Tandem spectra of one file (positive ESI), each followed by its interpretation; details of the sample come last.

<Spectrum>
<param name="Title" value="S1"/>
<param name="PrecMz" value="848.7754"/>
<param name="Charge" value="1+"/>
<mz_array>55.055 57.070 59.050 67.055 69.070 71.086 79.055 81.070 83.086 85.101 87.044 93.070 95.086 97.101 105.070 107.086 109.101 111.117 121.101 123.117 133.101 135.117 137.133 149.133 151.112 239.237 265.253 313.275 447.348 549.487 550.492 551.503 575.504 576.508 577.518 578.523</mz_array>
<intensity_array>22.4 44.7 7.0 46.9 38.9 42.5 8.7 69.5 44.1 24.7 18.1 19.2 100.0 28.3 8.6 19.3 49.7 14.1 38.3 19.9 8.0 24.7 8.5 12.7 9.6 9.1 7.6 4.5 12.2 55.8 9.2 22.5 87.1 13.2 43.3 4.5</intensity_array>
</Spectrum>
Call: C53H102NO6+; most likely C53H98O6 as [M+NH4]+. No structure assigned. Likely class: Glycerolipids. Confidence 0.97. RT = 422 s.
Peaks:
- m/z 577.518 C37H69O4+
- m/z 575.504 C37H67O4+
- m/z 551.503 C35H67O4+
- m/z 549.487 C35H65O4+
- m/z 447.348 C28H47O4+
- m/z 313.275 C19H37O3+
- m/z 265.253 C18H33O+
- m/z 239.237 C16H31O+
- m/z 151.112 C10H15O+
- m/z 149.133 C11H17+
- m/z 137.133 C10H17+
- m/z 135.117 C10H15+
- m/z 123.117 C9H15+
- m/z 111.117 C8H15+
- m/z 109.101 C8H13+
- m/z 107.086 C8H11+
- m/z 105.070 C8H9+
- m/z 97.101 C7H13+
- m/z 95.086 C7H11+
- m/z 93.070 C7H9+
- m/z 87.044 C4H7O2+
- m/z 85.101 C6H13+
- m/z 83.086 C6H11+
- m/z 81.070 C6H9+
- m/z 79.055 C6H7+
- m/z 71.086 C5H11+
- m/z 69.070 C5H9+
- m/z 67.055 C5H7+
- m/z 59.050 C3H7O+
- m/z 57.070 C4H9+
- m/z 55.055 C4H7+

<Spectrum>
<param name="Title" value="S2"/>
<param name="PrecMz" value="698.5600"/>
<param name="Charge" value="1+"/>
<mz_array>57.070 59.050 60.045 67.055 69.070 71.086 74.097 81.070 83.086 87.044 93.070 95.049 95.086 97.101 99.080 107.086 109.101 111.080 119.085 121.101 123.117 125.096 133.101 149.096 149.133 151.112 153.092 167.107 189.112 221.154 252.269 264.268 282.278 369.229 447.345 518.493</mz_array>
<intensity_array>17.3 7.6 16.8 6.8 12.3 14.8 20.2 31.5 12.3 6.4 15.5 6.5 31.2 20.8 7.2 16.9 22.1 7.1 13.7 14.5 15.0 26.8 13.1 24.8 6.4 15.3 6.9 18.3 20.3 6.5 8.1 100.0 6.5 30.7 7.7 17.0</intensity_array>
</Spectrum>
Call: Head-group and chain ions give hexosylceramide: HexCer 18:1;O2/16:1, C40H75NO8, [M+H]+. RT = 398 s.
Peaks:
- m/z 518.493 C34H64NO2+
- m/z 369.229 C20H33O6+
- m/z 282.278 C18H36NO+
- m/z 264.268 C18H34N+
- m/z 252.269 C17H34N+
- m/z 221.154 C14H21O2+
- m/z 189.112 C9H17O4+
- m/z 167.107 C10H15O2+
- m/z 153.092 C9H13O2+
- m/z 151.112 C10H15O+
- m/z 149.133 C11H17+
- m/z 149.096 C10H13O+
- m/z 123.117 C9H15+
- m/z 119.085 C9H11+
- m/z 111.080 C7H11O+
- m/z 109.101 C8H13+
- m/z 107.086 C8H11+
- m/z 99.080 C6H11O+
- m/z 97.101 C7H13+
- m/z 95.086 C7H11+
- m/z 95.049 C6H7O+
- m/z 93.070 C7H9+
- m/z 87.044 C4H7O2+
- m/z 83.086 C6H11+
- m/z 81.070 C6H9+
- m/z 74.097 C4H12N+
- m/z 71.086 C5H11+
- m/z 69.070 C5H9+
- m/z 67.055 C5H7+
- m/z 60.045 C2H6NO+
- m/z 59.050 C3H7O+
- m/z 57.070 C4H9+

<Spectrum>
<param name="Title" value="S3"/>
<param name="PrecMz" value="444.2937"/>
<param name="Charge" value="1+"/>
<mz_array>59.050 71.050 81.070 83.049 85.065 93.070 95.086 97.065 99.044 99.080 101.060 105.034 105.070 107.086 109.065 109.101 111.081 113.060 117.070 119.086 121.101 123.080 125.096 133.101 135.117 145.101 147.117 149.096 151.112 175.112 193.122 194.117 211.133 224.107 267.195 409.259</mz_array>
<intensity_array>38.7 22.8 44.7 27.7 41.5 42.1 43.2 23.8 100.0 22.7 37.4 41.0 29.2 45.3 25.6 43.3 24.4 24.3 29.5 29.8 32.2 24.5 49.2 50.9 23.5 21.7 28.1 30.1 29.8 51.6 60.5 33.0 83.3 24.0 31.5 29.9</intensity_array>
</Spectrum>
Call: The ion is C23H42NO7+. Confidence 0.93. RT = 289 s.
Peaks:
- m/z 409.259 C23H37O6+ (H2O + NH3 lost)
- m/z 267.195 C16H27O3+
- m/z 224.107 C15H14NO+
- m/z 211.133 C12H19O3+
- m/z 194.117 C11H16NO2+
- m/z 193.122 C12H17O2+
- m/z 175.112 C12H15O+
- m/z 151.112 C10H15O+
- m/z 149.096 C10H13O+
- m/z 147.117 C11H15+
- m/z 145.101 C11H13+
- m/z 135.117 C10H15+
- m/z 119.086 C9H11+
- m/z 117.070 C9H9+
- m/z 113.060 C6H9O2+
- m/z 111.081 C7H11O+
- m/z 109.101 C8H13+
- m/z 109.065 C7H9O+
- m/z 107.086 C8H11+
- m/z 105.070 C8H9+
- m/z 105.034 C7H5O+
- m/z 101.060 C5H9O2+
- m/z 99.080 C6H11O+
- m/z 99.044 C5H7O2+
- m/z 97.065 C6H9O+
- m/z 95.086 C7H11+
- m/z 93.070 C7H9+
- m/z 85.065 C5H9O+
- m/z 83.049 C5H7O+
- m/z 81.070 C6H9+
- m/z 71.050 C4H7O+
- m/z 59.050 C3H7O+

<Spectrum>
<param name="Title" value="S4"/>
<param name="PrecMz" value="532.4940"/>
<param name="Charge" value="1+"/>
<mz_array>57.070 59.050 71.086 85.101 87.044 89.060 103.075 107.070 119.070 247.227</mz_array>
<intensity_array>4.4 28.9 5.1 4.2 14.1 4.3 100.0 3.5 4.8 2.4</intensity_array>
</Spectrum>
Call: Formula C31H62O5 ([M+NH4]+), rings plus double bonds: 1. No structure assigned. RT = 362 s.
Peaks:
- m/z 119.070 C5H11O3+
- m/z 103.075 C5H11O2+
- m/z 87.044 C4H7O2+
- m/z 85.101 C6H13+
- m/z 71.086 C5H11+
- m/z 59.050 C3H7O+
- m/z 57.070 C4H9+

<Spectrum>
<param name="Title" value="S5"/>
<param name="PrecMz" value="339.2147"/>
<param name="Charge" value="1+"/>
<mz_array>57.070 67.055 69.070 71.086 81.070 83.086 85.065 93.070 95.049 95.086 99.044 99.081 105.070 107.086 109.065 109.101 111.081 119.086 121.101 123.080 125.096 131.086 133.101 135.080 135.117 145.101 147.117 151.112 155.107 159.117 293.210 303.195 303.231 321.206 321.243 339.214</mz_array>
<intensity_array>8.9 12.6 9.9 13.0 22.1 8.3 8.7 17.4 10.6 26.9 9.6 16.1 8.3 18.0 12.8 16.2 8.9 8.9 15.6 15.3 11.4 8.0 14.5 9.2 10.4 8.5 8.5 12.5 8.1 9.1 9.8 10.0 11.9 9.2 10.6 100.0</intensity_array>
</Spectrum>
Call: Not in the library, but it fragments like 14-hydroxy-14-(hydroxymethyl)-5,9-dimethyltetracyclo[11.2.1.0,.0,]hexadecane-5-carboxylic acid (CC1(C(=O)O)CCCC2(C)C3CCC4CC3(CCC12)CC4(O)CO) offset by +1.9793 = +O -CH2. Ion C19H31O5+, neutral C19H30O5. The formula is firmer than the structure. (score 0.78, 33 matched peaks). RT = 277 s.
Peaks:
- m/z 339.214 C19H31O5+ precursor
- m/z 159.117 C12H15+
- m/z 151.112 C10H15O+
- m/z 147.117 C11H15+
- m/z 145.101 C11H13+
- m/z 135.117 C10H15+
- m/z 135.080 C9H11O+
- m/z 131.086 C10H11+
- m/z 119.086 C9H11+
- m/z 111.081 C7H11O+
- m/z 109.101 C8H13+
- m/z 109.065 C7H9O+
- m/z 107.086 C8H11+
- m/z 105.070 C8H9+
- m/z 99.081 C6H11O+
- m/z 99.044 C5H7O2+
- m/z 95.086 C7H11+
- m/z 95.049 C6H7O+
- m/z 93.070 C7H9+
- m/z 85.065 C5H9O+
- m/z 83.086 C6H11+
- m/z 81.070 C6H9+
- m/z 69.070 C5H9+
- m/z 67.055 C5H7+
- m/z 57.070 C4H9+

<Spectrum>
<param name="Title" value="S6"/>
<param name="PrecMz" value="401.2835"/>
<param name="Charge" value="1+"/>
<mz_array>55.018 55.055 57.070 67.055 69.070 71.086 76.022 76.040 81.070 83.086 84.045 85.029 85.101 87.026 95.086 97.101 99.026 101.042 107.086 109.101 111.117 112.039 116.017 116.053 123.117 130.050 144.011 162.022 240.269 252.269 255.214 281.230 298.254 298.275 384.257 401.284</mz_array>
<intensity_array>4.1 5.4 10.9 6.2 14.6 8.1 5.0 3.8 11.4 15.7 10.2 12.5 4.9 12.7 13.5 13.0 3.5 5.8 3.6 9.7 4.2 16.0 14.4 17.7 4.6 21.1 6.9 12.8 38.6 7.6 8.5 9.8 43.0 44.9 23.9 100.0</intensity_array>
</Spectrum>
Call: C21H41N2O3S+; most likely C21H40N2O3S as [M+H]+. No structure assigned. Likely class: Carboxylic acids and derivatives. Confidence 0.88. RT = 342 s.
Candidates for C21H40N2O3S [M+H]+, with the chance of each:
- CCCCCCCCCCCCCCCC1NC(C(=O)NCC(=O)O)CS1 (in silico) (0.19)
- other (0.81)
Peaks:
- m/z 401.284 C21H41N2O3S+ precursor
- m/z 384.257 C21H38NO3S+ (NH3 lost)
- m/z 298.275 C18H36NO2+
- m/z 298.254 C21H32N+
- m/z 281.230 C18H33S+
- m/z 255.214 C16H31S+
- m/z 252.269 C17H34N+
- m/z 240.269 C16H34N+
- m/z 162.022 C5H8NO3S+
- m/z 144.011 C5H6NO2S+
- m/z 130.050 C5H8NO3+
- m/z 123.117 C9H15+
- m/z 116.053 C5H10NS+
- m/z 116.017 C4H6NOS+
- m/z 112.039 C5H6NO2+
- m/z 111.117 C8H15+
- m/z 109.101 C8H13+
- m/z 107.086 C8H11+
- m/z 101.042 C5H9S+
- m/z 99.026 C5H7S+
- m/z 97.101 C7H13+
- m/z 95.086 C7H11+
- m/z 87.026 C4H7S+
- m/z 85.101 C6H13+
- m/z 85.029 C4H5O2+
- m/z 84.045 C4H6NO+
- m/z 83.086 C6H11+
- m/z 81.070 C6H9+
- m/z 76.040 C2H6NO2+
- m/z 76.022 C2H6NS+
- m/z 71.086 C5H11+
- m/z 69.070 C5H9+
- m/z 67.055 C5H7+
- m/z 57.070 C4H9+
- m/z 55.055 C4H7+
- m/z 55.018 C3H3O+

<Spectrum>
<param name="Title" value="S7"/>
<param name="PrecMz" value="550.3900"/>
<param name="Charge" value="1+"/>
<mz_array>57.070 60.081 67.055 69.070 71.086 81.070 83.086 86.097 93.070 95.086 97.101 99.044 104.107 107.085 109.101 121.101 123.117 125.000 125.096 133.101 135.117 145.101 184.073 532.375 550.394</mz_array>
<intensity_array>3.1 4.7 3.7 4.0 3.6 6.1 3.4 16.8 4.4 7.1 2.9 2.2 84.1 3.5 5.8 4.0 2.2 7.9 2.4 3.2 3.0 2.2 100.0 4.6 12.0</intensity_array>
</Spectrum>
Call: The ion is C28H57NO7P+. Confidence 1.00. RT = 327 s.
Peaks:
- m/z 532.375 C28H55NO6P+ (H2O lost)
- m/z 184.073 C5H15NO4P+
- m/z 125.000 C2H6O4P+
- m/z 109.101 C8H13+
- m/z 104.107 C5H14NO+
- m/z 95.086 C7H11+
- m/z 93.070 C7H9+
- m/z 86.097 C5H12N+
- m/z 81.070 C6H9+
- m/z 69.070 C5H9+
- m/z 60.081 C3H10N+

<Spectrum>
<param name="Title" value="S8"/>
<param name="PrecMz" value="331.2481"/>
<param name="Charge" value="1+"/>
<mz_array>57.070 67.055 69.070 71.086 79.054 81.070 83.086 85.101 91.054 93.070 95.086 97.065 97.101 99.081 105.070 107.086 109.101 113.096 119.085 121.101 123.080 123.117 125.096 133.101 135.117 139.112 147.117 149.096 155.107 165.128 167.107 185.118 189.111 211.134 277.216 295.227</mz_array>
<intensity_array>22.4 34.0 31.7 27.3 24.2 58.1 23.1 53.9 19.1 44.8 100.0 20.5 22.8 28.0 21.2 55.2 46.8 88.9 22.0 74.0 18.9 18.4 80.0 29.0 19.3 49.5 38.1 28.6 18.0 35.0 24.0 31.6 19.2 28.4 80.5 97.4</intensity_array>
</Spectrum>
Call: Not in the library, but it fragments like FA 18:1;O2 offset by +15.9949 = +O. That gives C18H34O5 ([M+H]+). Treat the relationship as a lead only. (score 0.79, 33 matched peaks). RT = 270 s.
Peaks:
- m/z 295.227 C18H31O3+ (2 H2O lost)
- m/z 277.216 C18H29O2+ (3 H2O lost)
- m/z 167.107 C10H15O2+
- m/z 165.128 C11H17O+
- m/z 149.096 C10H13O+
- m/z 147.117 C11H15+
- m/z 139.112 C9H15O+
- m/z 135.117 C10H15+
- m/z 123.117 C9H15+
- m/z 119.085 C9H11+
- m/z 113.096 C7H13O+
- m/z 109.101 C8H13+
- m/z 107.086 C8H11+
- m/z 99.081 C6H11O+
- m/z 97.101 C7H13+
- m/z 97.065 C6H9O+
- m/z 95.086 C7H11+
- m/z 93.070 C7H9+
- m/z 91.054 C7H7+
- m/z 85.101 C6H13+
- m/z 83.086 C6H11+
- m/z 81.070 C6H9+
- m/z 79.054 C6H7+
- m/z 71.086 C5H11+
- m/z 69.070 C5H9+
- m/z 67.055 C5H7+
- m/z 57.070 C4H9+

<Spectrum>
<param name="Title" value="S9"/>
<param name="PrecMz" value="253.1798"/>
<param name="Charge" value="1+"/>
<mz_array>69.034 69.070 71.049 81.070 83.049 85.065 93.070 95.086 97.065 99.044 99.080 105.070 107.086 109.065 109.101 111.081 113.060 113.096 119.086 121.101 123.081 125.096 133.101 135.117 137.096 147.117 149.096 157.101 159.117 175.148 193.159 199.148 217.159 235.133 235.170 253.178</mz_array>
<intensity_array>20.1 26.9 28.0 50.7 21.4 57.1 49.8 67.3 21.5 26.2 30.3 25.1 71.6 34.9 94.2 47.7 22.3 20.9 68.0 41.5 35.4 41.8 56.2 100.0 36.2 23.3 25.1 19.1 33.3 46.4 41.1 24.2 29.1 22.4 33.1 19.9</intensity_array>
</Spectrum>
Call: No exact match. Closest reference: 5-hydroxyculmorin, CC1(C)C(O)CCC2(C)C3C(O)CC2(C)C(O)C31 ([M+H-H2O]+ 237.1849), shifted by +15.9949 (+O). That gives C15H25O3+. The scaffold is a hypothesis. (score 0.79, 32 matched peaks). RT = 191 s.
Peaks:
- m/z 253.178 C15H25O3+ precursor
- m/z 235.170 C15H23O2+ (H2O lost)
- m/z 217.159 C15H21O+ (2 H2O lost)
- m/z 193.159 C13H21O+ (C2H4O2 lost)
- m/z 175.148 C13H19+ (C2H6O3 lost)
- m/z 159.117 C12H15+ (C3H10O3 lost)
- m/z 149.096 C10H13O+
- m/z 147.117 C11H15+
- m/z 137.096 C9H13O+
- m/z 135.117 C10H15+
- m/z 119.086 C9H11+
- m/z 113.096 C7H13O+
- m/z 113.060 C6H9O2+
- m/z 111.081 C7H11O+
- m/z 109.101 C8H13+
- m/z 109.065 C7H9O+
- m/z 107.086 C8H11+
- m/z 105.070 C8H9+
- m/z 99.080 C6H11O+
- m/z 97.065 C6H9O+
- m/z 95.086 C7H11+
- m/z 93.070 C7H9+
- m/z 85.065 C5H9O+
- m/z 83.049 C5H7O+
- m/z 81.070 C6H9+
- m/z 69.070 C5H9+

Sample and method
Source: Homo sapiens
Acquired on: Q Exactive
Extract: ethanol-water (9:1)
Method: C18 positive ESI, Q Exactive
Material: vagina
Clinical group: healthy
Dataset: Amerindians UrbanizationGradient
Keywords: feces, urine, skin, urban
MassIVE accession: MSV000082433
